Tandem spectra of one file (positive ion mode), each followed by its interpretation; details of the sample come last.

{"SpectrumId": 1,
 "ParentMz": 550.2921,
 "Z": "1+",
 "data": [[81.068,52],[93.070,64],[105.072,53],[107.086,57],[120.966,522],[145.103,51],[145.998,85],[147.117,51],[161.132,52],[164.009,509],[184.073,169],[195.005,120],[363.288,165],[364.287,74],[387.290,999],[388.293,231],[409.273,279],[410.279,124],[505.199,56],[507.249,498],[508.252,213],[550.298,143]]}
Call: Ion formula C27H46NNaO7P+; adduct and structure open. Likely class: Glycerophospholipids. Estimated probability 0.96. Observed at 6.9 min.
Fragment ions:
- m/z 507.249 C25H41NaO7P+
- m/z 164.009 C2H8NNaO4P+
- m/z 161.132 C12H17+
- m/z 147.117 C11H15+
- m/z 145.998 C2H6NNaO3P+
- m/z 107.086 C8H11+
- m/z 93.070 C7H9+

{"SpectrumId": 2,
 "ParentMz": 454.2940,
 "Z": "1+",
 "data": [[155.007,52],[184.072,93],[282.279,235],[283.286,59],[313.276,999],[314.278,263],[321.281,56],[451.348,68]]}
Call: Ion formula C21H45NO7P+; adduct and structure open. Likely class: Glycerophospholipids. Estimated probability 1.00. Observed at 7.0 min.
Fragment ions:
- m/z 313.276 C19H37O3+
- m/z 282.279 C18H36NO+

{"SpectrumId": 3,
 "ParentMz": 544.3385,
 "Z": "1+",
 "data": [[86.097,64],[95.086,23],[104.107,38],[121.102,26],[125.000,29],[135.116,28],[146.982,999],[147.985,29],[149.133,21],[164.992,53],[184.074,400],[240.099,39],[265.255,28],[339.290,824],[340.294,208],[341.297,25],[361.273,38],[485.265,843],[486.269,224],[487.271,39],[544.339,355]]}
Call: Ion formula C26H52NNaO7P+; adduct and structure open. Likely class: Glycerophospholipids. Estimated probability 1.00. Observed at 7.1 min.
Fragment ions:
- m/z 544.339 C26H52NNaO7P+ precursor
- m/z 485.265 C23H43NaO7P+
- m/z 339.290 C21H39O3+
- m/z 164.992 C2H7NaO5P+
- m/z 146.982 C2H5NaO4P+
- m/z 86.097 C5H12N+

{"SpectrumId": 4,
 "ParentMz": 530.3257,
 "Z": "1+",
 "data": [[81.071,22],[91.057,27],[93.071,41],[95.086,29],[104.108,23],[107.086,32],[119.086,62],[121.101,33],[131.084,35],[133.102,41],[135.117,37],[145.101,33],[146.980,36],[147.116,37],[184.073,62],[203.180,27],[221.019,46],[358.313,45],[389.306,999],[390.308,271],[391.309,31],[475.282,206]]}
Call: Ion formula C27H49NO7P+; adduct and structure open. Likely class: Glycerophospholipids. Estimated probability 1.00. Observed at 7.1 min.
Fragment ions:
- m/z 475.282 C24H44O7P+
- m/z 389.306 C25H41O3+
- m/z 358.313 C24H40NO+
- m/z 133.102 C10H13+
- m/z 119.086 C9H11+
- m/z 93.071 C7H9+

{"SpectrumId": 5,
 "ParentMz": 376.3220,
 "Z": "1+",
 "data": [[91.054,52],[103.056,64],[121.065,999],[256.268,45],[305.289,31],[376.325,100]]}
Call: Ion formula C24H42NO2+; adduct and structure open. Likely class: Phenols. Estimated probability 0.97. Observed at 7.3 min.
Fragment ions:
- m/z 376.325 C24H42NO2+ precursor
- m/z 121.065 C8H9O+
- m/z 91.054 C7H7+

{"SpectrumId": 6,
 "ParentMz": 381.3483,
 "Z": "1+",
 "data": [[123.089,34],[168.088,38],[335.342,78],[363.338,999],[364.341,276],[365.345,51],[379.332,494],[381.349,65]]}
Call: Ion formula C23H45N2O2+; adduct and structure open. Estimated probability 0.99. Observed at 7.4 min.
Fragment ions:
- m/z 381.349 C23H45N2O2+ precursor
- m/z 363.338 C23H43N2O+
- m/z 335.342 C22H43N2+

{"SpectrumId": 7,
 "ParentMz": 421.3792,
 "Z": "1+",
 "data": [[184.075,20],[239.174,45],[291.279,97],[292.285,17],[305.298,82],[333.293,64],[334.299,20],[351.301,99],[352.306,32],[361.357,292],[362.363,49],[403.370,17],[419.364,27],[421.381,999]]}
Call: Formula only (level 4): C26H48N2O2, [M+H]+. Observed at 7.4 min.
Fragment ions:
- m/z 421.381 C26H49N2O2+ precursor
- m/z 403.370 C26H47N2O+
- m/z 361.357 C24H45N2+
- m/z 351.301 C21H39N2O2+
- m/z 333.293 C21H37N2O+
- m/z 291.279 C19H35N2+
- m/z 239.174 C13H23N2O2+

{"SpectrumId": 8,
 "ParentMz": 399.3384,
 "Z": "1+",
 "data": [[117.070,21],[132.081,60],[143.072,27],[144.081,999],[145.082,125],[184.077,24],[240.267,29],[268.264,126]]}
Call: C26H43N2O+; most likely C26H42N2O as [M+H]+. No structure assigned. Likely class: Indoles and derivatives. Estimated probability 0.98. Observed at 7.7 min.
Fragment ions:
- m/z 268.264 C17H34NO+
- m/z 144.081 C10H10N+
- m/z 132.081 C9H10N+

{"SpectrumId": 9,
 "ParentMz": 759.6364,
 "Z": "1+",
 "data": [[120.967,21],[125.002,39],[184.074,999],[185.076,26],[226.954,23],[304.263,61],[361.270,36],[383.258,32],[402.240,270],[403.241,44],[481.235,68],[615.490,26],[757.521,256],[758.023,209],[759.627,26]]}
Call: [M+H]+ of SM 38:1;O2, C43H87N2O6P (rule-based lipid annotation). Observed at 9.8 min.
Fragment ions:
- m/z 402.240 C20H37NO5P+
- m/z 304.263 C20H34NO+

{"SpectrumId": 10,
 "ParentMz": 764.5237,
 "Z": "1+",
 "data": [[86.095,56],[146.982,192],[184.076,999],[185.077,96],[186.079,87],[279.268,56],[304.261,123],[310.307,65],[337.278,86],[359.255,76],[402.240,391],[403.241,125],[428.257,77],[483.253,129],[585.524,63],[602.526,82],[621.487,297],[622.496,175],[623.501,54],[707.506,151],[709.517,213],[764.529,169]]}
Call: Ion formula C41H76NNaO8P+; adduct and structure open. Likely class: Glycerophospholipids. This ion alone may not settle the call. Estimated probability 0.94. Observed at 10.1 min.
Fragment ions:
- m/z 764.529 C41H76NNaO8P+ precursor
- m/z 707.506 C41H72O7P+
- m/z 483.253 C25H40O7P+
- m/z 359.255 C21H36NaO3+
- m/z 304.261 C18H35NNaO+
- m/z 146.982 C2H5NaO4P+

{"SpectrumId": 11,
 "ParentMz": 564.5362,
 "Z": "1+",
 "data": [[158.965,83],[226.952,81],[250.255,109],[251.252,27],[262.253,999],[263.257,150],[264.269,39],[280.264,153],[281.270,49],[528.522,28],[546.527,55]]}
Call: C36H70NO3+; most likely C36H69NO3 as [M+H]+. No structure assigned. Likely class: Sphingolipids. Estimated probability 0.95. Observed at 11.4 min.
Fragment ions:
- m/z 546.527 C36H68NO2+
- m/z 280.264 C18H34NO+
- m/z 262.253 C18H32N+

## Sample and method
Source given for the study: food metagenome
Instrument: maXis
Study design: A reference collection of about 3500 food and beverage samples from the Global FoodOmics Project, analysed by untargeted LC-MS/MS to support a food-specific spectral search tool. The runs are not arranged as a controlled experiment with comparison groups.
Extract: ethanol
Method: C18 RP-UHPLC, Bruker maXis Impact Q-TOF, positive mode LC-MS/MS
Material: food and beverage
Title: Global Foodomics dataset 3500
